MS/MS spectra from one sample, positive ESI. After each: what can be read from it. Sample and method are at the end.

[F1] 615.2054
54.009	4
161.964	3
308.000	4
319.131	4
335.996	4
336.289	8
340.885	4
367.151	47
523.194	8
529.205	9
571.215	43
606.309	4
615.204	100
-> C29H36NaO13+; most likely C29H36O13 as [M+Na]+. No structure assigned. Estimated probability 0.91. It comes off at 312 s.
Peaks: 319.131 = C19H20NaO3+; 367.151 = C20H24NaO5+; 523.194 = C27H32NaO9+ loss of C2H4O4; 529.205 = C26H34NaO10+ loss of C3H2O3; 571.215 = C28H36NaO11+ loss of CO2; 615.204 = C29H36NaO13+ (precursor)

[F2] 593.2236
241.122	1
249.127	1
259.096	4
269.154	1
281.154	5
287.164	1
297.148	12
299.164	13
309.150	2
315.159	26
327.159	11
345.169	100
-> C29H37O13+; most likely C29H36O13 as [M+H]+. No structure assigned. Estimated probability 0.92. It comes off at 312 s.
Peaks: 259.096 = C15H15O4+; 281.154 = C19H21O2+; 297.148 = C19H21O3+; 299.164 = C19H23O3+; 315.159 = C19H23O4+; 327.159 = C20H23O4+; 345.169 = C20H25O5+

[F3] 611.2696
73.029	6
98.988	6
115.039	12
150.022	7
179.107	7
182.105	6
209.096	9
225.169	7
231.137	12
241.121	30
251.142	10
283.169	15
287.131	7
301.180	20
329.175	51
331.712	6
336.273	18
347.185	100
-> Ion formula C30H43O13+; adduct and structure open. Estimated probability 0.96. It comes off at 317 s.
Peaks: 73.029 = C3H5O2+; 115.039 = C5H7O3+; 179.107 = C11H15O2+; 209.096 = C15H13O+; 241.121 = C16H17O2+; 283.169 = C19H23O2+; 301.180 = C19H25O3+; 329.175 = C20H25O4+; 347.185 = C20H27O5+

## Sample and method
Sample origin: Thunbergia battiscombei
Acquired on: Orbitrap Fusion
Sample: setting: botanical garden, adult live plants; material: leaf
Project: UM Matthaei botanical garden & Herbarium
